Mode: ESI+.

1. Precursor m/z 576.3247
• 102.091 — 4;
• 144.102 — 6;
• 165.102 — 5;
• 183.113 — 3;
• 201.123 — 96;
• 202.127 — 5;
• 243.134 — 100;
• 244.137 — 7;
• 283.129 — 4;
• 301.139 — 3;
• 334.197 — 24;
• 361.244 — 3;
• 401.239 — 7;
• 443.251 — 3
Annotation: Fragments: 334.197 C14H28N3O6+, 243.134 C11H19N2O4+, 201.123 C9H17N2O3+. [M+H]+, C25H45N5O10, CC(=O)N(O)CCCCCNC(=O)CCC(=O)N(O)CCCCCNC(=O)CCC(=O)N(O)CCCCC(=O)O, MFO-1 [level 2]. Compound class: Lipids and lipid-like molecules / Fatty Acyls. RT = 2.8 min

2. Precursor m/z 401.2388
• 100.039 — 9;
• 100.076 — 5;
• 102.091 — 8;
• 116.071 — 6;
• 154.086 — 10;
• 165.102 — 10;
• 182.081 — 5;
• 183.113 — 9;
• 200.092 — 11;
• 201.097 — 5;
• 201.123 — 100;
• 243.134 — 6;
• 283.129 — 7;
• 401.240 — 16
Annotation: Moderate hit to Bisucaberin, O=C1CCC(=O)N(O)CCCCCNC(=O)CCC(=O)N(O)CCCCCN1; C18H32N4O6 as [M+H]+. The formula is firmer than the structure. Belongs to Macrolactams. RT = 2.8 min

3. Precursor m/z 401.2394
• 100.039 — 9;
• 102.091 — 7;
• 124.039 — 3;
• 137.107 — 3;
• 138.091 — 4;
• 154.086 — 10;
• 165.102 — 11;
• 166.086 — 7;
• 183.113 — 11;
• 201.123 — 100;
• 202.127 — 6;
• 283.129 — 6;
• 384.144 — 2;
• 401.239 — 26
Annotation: Assigned ions: 201.123 C9H17N2O3+, 183.113 C9H15N2O2+, 165.102 C9H13N2O+, 154.086 C8H12NO2+. [M+H]+ of C18H32N4O6. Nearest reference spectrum Bisucaberin, O=C1CCC(=O)N(O)CCCCCNC(=O)CCC(=O)N(O)CCCCCN1; the fit is partial, so an isomer is as likely. Belongs to Phenylpropanoids and polyketides / Macrolactams. RT = 2.9 min

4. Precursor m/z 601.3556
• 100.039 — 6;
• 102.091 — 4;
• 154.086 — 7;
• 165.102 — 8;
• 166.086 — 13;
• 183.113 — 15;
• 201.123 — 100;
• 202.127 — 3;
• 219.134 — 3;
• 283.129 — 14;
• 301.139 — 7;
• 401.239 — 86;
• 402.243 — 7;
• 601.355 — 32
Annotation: Peaks explained: 401.239 C18H33N4O6+, 201.123 C9H17N2O3+. Putatively deferrioxamine E (C27H48N6O9, [M+H]+): O=C1CCC(=O)N(O)CCCCCNC(=O)CCC(=O)N(O)CCCCCNC(=O)CCC(=O)N(O)CCCCCN1. Class: Phenylpropanoids and polyketides / Macrolactams. RT = 2.9 min

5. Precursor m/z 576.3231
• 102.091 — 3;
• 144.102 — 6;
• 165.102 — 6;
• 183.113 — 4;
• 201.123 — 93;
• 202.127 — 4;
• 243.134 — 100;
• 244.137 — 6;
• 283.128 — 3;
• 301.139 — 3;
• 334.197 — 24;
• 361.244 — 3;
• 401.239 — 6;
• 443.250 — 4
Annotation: Peaks explained: 334.197 C14H28N3O6+, 243.134 C11H19N2O4+, 201.123 C9H17N2O3+, 144.102 C7H14NO2+. [M+H]+, C25H45N5O10, O=C(CCC(=O)N(O)CCCCC(=O)O)NCCCCCN(O)C(=O)CCC(=O)NCCCCCN(O)C(C)=O, MFO-1 [level 2]. Compound class: Fatty Acyls. RT = 2.9 min

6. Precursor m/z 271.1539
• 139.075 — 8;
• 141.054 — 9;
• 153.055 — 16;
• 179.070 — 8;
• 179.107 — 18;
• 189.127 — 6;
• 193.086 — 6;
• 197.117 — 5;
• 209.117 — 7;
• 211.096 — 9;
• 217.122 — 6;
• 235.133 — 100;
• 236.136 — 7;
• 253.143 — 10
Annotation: Peaks explained: 235.133 C14H19O3+, 179.107 C11H15O2+. Ion formula C14H23O5+; adduct and structure open. Confidence 1.00. RT = 3.0 min

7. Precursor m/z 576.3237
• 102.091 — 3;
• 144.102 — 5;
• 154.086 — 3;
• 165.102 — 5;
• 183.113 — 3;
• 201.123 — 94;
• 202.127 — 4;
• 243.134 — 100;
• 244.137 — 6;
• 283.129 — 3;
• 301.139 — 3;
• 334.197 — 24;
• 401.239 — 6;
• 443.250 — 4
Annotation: Assigned ions: 243.134 C11H19N2O4+, 201.123 C9H17N2O3+. Neutral formula C25H45N5O10 ([M+H]+); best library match MFO-1, SMILES O=C(CCC(=O)NCCCCCN(O)C(C)=O)N(O)CCCCCNC(=O)CCC(=O)N(O)CCCCC(=O)O. Class: Lipids and lipid-like molecules > Fatty Acyls. RT = 3.0 min

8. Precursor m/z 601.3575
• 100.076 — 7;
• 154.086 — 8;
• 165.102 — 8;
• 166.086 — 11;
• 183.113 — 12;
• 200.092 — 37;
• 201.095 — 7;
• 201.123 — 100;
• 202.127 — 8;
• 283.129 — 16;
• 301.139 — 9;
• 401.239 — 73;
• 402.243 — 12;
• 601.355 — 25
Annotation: Peaks explained: 401.239 C18H33N4O6+, 283.129 C13H19N2O5+, 201.123 C9H17N2O3+. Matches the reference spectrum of deferrioxamine E. Formula C27H48N6O9, ion [M+H]+, structure O=C1CCC(=O)N(O)CCCCCNC(=O)CCC(=O)N(O)CCCCCNC(=O)CCC(=O)N(O)CCCCCN1. Compound class: Macrolactams. RT = 3.1 min

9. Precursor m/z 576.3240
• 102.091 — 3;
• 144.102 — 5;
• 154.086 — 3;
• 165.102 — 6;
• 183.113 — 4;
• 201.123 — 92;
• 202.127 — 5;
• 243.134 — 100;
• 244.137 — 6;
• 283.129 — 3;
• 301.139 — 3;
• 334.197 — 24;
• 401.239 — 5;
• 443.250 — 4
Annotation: Fragment formulas: 243.134 C11H19N2O4+, 201.123 C9H17N2O3+. [M+H]+, C25H45N5O10, CC(=O)N(O)CCCCCNC(=O)CCC(=O)N(O)CCCCCNC(=O)CCC(=O)N(O)CCCCC(=O)O, MFO-1 [level 2]. Class: Lipids and lipid-like molecules / Fatty Acyls. RT = 3.1 min

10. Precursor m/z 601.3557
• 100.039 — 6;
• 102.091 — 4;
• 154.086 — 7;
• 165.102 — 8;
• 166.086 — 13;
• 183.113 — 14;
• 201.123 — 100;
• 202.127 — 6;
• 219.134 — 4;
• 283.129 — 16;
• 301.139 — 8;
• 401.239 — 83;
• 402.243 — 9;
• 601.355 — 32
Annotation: Main product ions: 401.239 C18H33N4O6+, 283.129 C13H19N2O5+, 201.123 C9H17N2O3+, 183.113 C9H15N2O2+. [M+H]+ of deferrioxamine E (C27H48N6O9); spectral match. C1CCCNC(=O)CCC(=O)N(O)CCCCCNC(=O)CCC(=O)N(O)CCCCCNC(=O)CCC(=O)N(O)C1. Compound class: Phenylpropanoids and polyketides > Macrolactams. RT = 3.1 min

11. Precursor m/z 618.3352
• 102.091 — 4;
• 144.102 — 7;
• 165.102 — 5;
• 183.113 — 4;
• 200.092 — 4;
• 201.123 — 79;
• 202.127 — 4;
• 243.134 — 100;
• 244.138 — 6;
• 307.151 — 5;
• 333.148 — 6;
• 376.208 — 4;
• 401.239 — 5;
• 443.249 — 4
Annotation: Assigned ions: 243.134 C11H19N2O4+, 201.123 C9H17N2O3+, 144.102 C7H14NO2+. Ion C27H48N5O11+; neutral C27H47N5O11, RDBE 7; structure open. RT = 3.2 min

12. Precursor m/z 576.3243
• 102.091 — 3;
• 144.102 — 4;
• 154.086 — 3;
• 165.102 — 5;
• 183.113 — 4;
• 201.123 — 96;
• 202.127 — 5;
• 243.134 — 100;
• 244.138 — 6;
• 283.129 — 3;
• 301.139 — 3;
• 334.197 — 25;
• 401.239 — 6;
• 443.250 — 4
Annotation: Fragment formulas: 334.197 C14H28N3O6+, 243.134 C11H19N2O4+, 201.123 C9H17N2O3+. Neutral formula C25H45N5O10 ([M+H]+); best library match MFO-1, SMILES O=C(C)N(O)CCCCCNC(=O)CCC(=O)N(O)CCCCCNC(=O)CCC(=O)N(O)CCCCC(=O)O. Compound class: Lipids and lipid-like molecules > Fatty Acyls. RT = 3.2 min

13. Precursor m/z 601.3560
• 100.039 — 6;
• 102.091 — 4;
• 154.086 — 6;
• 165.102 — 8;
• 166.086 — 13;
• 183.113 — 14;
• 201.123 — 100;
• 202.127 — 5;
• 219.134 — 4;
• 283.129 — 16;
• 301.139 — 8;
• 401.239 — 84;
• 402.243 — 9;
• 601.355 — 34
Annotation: Fragments: 401.239 C18H33N4O6+, 283.129 C13H19N2O5+, 201.123 C9H17N2O3+. deferrioxamine E, C27H48N6O9, [M+H]+, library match (level 2). SMILES C1CC(=O)N(O)CCCCCNC(=O)CCC(=O)N(O)CCCCCNC(=O)CCC(=O)N(O)CCCCCNC1=O. Compound class: Macrolactams. RT = 3.2 min

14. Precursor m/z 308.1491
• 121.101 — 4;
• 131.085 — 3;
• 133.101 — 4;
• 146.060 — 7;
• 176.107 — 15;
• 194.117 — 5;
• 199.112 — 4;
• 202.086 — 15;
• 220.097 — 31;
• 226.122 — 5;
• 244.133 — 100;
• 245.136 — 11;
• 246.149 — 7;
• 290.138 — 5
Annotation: Fragment formulas: 244.133 C15H18NO2+, 220.097 C12H14NO3+. Ion C16H22NO5+, likely [M+H]+ of C16H21NO5; structure open. Confidence 0.96. RT = 3.2 min

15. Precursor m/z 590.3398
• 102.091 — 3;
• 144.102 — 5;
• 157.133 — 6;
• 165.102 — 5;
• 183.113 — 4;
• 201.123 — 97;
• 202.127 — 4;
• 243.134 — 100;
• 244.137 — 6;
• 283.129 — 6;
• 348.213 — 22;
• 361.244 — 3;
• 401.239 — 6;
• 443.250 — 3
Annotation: Peaks explained: 348.213 C15H30N3O6+, 243.134 C11H19N2O4+, 201.123 C9H17N2O3+. Level 3: related to the [M+H]+ ion of MFO-1, CC(=O)N(O)CCCCCNC(=O)CCC(=O)N(O)CCCCCNC(=O)CCC(=O)N(O)CCCCC(=O)O, with +CH2 (+14.0157 Da). Likely C26H47N5O10, observed as [M+H]+. Treat the relationship as a lead only. RT = 3.3 min

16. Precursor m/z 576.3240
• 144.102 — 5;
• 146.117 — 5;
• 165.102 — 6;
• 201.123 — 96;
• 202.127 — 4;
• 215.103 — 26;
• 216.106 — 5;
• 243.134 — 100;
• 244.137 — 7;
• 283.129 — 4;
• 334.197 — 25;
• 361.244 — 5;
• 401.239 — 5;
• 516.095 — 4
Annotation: Assigned ions: 334.197 C14H28N3O6+, 243.134 C11H19N2O4+, 201.123 C9H17N2O3+. Putatively MFO-1 (C25H45N5O10, [M+H]+): CC(=O)N(O)CCCCCNC(=O)CCC(=O)N(O)CCCCCNC(=O)CCC(=O)N(O)CCCCC(=O)O. (Lipids and lipid-like molecules / Fatty Acyls). RT = 3.3 min

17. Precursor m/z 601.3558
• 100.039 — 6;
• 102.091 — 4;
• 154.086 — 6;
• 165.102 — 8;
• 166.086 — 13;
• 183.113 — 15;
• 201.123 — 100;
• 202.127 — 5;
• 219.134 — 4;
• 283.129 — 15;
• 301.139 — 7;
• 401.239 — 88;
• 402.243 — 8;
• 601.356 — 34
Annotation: Peaks explained: 401.239 C18H33N4O6+, 201.123 C9H17N2O3+, 183.113 C9H15N2O2+. deferrioxamine E, C27H48N6O9, [M+H]+, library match (level 2). SMILES O=C1CCC(=O)N(O)CCCCCNC(=O)CCC(=O)N(O)CCCCCNC(=O)CCC(=O)N(O)CCCCCN1. Class: Phenylpropanoids and polyketides / Macrolactams. RT = 3.3 min

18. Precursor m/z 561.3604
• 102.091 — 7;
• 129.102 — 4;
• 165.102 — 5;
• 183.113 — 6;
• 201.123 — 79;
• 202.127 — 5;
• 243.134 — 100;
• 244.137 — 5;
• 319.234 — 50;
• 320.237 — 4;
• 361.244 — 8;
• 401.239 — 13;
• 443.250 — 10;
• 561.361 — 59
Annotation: Assigned ions: 243.134 C11H19N2O4+, 201.123 C9H17N2O3+. Level 2: deferoxamine | C25H48N6O8 | [M+H]+ | C(CCN)CCN(O)C(=O)CCC(=O)NCCCCCN(O)C(=O)CCC(=O)NCCCCCN(O)C(C)=O. (Organic acids and derivatives > Carboxylic acids and derivatives). RT = 3.3 min

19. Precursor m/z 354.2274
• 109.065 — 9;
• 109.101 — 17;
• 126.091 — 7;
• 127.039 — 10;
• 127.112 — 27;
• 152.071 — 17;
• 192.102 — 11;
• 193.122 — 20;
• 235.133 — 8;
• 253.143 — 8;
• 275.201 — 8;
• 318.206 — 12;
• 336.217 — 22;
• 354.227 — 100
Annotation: Fragment formulas: 336.217 C19H30NO4+, 318.206 C19H28NO3+, 193.122 C12H17O2+, 152.071 C8H10NO2+, 127.112 C8H15O+, 109.101 C8H13+. Ion formula C19H32NO5+; adduct and structure open. Confidence 1.00. RT = 3.4 min

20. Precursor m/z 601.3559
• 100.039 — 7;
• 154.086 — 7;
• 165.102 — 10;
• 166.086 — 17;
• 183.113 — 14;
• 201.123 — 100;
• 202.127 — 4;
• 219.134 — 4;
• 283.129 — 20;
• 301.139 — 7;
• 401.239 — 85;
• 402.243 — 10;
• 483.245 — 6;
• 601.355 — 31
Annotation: Fragment formulas: 401.239 C18H33N4O6+, 283.129 C13H19N2O5+, 201.123 C9H17N2O3+, 166.086 C9H12NO2+. C27H48N6O9, seen as [M+H]+. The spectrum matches deferrioxamine E, O=C1CCC(=O)N(O)CCCCCNC(=O)CCC(=O)N(O)CCCCCNC(=O)CCC(=O)N(O)CCCCCN1 (MSI level 2). Belongs to Phenylpropanoids and polyketides > Macrolactams. RT = 3.4 min

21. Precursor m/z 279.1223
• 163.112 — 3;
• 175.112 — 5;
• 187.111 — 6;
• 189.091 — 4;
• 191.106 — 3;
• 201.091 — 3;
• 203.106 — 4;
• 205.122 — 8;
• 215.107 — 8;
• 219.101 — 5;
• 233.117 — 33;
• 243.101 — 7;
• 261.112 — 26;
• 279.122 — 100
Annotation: Main product ions: 261.112 C15H17O4+, 243.101 C15H15O3+, 233.117 C14H17O3+, 215.107 C14H15O2+, 205.122 C13H17O2+, 187.111 C13H15O+. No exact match. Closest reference: 9-(hydroxymethyl)-3,6-dimethyl-3,3a,4,5,9a,9b-hexahydroazuleno[4,5-b]furan-2,7-dione, CC1=C2C(=O)C=C(CO)C2C2OC(=O)C(C)C2CC1 ([M+H]+ 263.1278), shifted by +15.9949 (+O). So [M+H]+ of C15H18O5. Treat the relationship as a lead only. RT = 3.5 min

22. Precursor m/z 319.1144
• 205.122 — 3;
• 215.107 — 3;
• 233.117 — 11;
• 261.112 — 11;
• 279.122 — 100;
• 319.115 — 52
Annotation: Ion C15H20NaO6+, likely [M+Na]+ of C15H20O6; structure open. Another ion of the same compound would help confirm this. Confidence 0.91. RT = 3.5 min

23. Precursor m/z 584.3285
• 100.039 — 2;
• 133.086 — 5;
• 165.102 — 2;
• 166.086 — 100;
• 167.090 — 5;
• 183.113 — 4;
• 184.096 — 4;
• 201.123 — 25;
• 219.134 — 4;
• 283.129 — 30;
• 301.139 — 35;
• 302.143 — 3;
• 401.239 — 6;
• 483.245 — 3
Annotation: Peaks explained: 301.139 C13H21N2O6+, 166.086 C9H12NO2+. Ion formula C27H46N5O9+; adduct and structure open. Confidence 0.97. RT = 3.6 min

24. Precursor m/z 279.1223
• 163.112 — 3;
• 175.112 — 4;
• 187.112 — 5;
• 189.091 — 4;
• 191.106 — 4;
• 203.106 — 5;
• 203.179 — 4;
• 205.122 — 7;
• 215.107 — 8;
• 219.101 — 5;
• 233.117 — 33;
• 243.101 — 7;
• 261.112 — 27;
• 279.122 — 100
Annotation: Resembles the [M+H]+ spectrum of a known compound (CC(C(=O)O)=C1CCC2(C)CCC(=O)C(C)C2C1=O, m/z 265.1434); the precursor differs by +O -H2. Likely C15H18O5, observed as [M+H]+. The scaffold is a hypothesis. RT = 3.6 min

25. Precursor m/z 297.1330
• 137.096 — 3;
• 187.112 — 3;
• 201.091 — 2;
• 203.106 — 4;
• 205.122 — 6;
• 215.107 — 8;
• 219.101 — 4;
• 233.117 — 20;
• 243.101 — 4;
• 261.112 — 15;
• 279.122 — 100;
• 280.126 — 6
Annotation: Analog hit: Zaluzanin C, 15-hydroxy | C=C1C(=O)OC2C1CCC(=C)C1CC(O)C(CO)C12 | [M+H]+ | delta +31.9898 | +O2. Ion C15H21O6+, neutral C15H20O6. Reads as two more oxygens. The scaffold is a hypothesis. RT = 3.6 min

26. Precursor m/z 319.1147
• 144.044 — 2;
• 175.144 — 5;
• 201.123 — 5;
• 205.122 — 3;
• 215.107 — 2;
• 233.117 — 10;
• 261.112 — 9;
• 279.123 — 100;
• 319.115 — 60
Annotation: Ion C15H20NaO6+, likely [M+Na]+ of C15H20O6; structure open. Another ion of the same compound would help confirm this. Confidence 0.92. RT = 3.6 min

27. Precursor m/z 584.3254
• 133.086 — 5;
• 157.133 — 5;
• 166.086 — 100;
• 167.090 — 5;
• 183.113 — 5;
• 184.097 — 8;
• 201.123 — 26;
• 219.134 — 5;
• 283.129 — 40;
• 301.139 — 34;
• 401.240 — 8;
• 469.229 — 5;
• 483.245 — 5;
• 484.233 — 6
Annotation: Main product ions: 401.240 C18H33N4O6+, 301.139 C13H21N2O6+, 283.129 C13H19N2O5+, 201.123 C9H17N2O3+, 184.097 C9H14NO3+, 166.086 C9H12NO2+. Ion formula C27H46N5O9+; adduct and structure open. Confidence 0.97. RT = 3.6 min

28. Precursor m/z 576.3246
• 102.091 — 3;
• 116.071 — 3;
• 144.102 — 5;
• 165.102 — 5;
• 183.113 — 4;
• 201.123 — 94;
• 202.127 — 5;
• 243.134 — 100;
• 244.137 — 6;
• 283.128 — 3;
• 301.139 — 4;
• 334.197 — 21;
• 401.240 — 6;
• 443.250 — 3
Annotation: Fragment formulas: 401.240 C18H33N4O6+, 334.197 C14H28N3O6+, 243.134 C11H19N2O4+, 201.123 C9H17N2O3+, 165.102 C9H13N2O+, 144.102 C7H14NO2+. MFO-1, C25H45N5O10, [M+H]+, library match (level 2). SMILES C(CCCCN(O)C(=O)CCC(=O)NCCCCCN(O)C(C)=O)NC(=O)CCC(=O)N(O)CCCCC(=O)O. Belongs to Lipids and lipid-like molecules > Fatty Acyls. RT = 3.6 min

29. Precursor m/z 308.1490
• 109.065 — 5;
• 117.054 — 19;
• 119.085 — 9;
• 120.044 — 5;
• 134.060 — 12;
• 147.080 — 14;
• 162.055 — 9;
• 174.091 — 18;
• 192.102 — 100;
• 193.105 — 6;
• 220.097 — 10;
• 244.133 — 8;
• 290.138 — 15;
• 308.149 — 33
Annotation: Peaks explained: 192.102 C11H14NO2+, 117.054 C5H9O3+. Ion C16H22NO5+, likely [M+H]+ of C16H21NO5; structure open. Confidence 0.84. RT = 3.6 min

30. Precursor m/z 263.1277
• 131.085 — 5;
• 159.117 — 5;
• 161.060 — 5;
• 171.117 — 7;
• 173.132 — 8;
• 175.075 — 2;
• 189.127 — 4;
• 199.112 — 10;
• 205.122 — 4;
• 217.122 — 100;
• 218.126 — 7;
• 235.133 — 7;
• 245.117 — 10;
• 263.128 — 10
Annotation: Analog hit: 8,9-epoxy-14-oxo-germacra-1,10E,4,5Z,7,11-trienolide | C=C1C(=O)OC2C=C(C)CCC=C(C=O)C3OC3C12 | [M+H]+ | delta +2.0157 | +H2. That gives C15H18O4 ([M+H]+). Suggests two more hydrogens (a reduced form). The formula is firmer than the structure. RT = 3.6 min

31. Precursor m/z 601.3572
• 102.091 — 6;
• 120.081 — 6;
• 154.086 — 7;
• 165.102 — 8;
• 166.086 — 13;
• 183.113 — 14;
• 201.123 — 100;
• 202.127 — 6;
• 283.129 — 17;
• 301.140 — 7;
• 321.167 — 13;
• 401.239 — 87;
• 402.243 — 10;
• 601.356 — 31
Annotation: Fragment formulas: 401.239 C18H33N4O6+, 283.129 C13H19N2O5+, 201.123 C9H17N2O3+. C27H48N6O9, seen as [M+H]+. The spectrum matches deferrioxamine E, O=C1CCC(=O)N(O)CCCCCNC(=O)CCC(=O)N(O)CCCCCNC(=O)CCC(=O)N(O)CCCCCN1 (MSI level 2). Belongs to Macrolactams. RT = 3.7 min

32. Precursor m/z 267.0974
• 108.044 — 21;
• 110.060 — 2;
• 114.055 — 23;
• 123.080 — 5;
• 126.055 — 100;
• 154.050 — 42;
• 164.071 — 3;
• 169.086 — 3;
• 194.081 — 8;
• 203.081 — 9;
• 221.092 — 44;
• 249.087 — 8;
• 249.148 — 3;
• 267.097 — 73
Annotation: Fragments: 221.092 C11H13N2O3+, 154.050 C7H8NO3+, 126.055 C6H8NO2+. Ion formula C12H15N2O5+; adduct and structure open. Class: Carboxylic acids and derivatives. Confidence 1.00. RT = 3.8 min

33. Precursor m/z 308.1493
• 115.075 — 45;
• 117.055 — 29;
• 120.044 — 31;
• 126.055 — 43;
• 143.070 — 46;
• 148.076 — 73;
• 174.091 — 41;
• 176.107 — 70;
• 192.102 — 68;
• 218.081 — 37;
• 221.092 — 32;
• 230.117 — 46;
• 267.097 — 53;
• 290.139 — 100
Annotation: Fragment formulas: 290.139 C16H20NO4+, 148.076 C9H10NO+. Ion C16H22NO5+, likely [M+H]+ of C16H21NO5; structure open. Confidence 0.83. RT = 3.8 min

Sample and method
Source: Streptomyces sp.
Mass spectrometer: Q Exactive
Preparation in this study: Strains grown 14 days at 28 C on solid ISP-2 in 96-deep-well plates, extracted with methanol by sonication, dried, redissolved in 50% methanol. Kinetex C18 UHPLC, Q Exactive, positive mode DDA.
Time: 14 days
Material: culture extract
Method: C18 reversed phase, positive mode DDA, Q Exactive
Medium: ISP-2 agar
Extract: methanol
Study: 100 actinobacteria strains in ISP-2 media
Tags: Streptomyces, Natural Products, Actinobacteria
Accession: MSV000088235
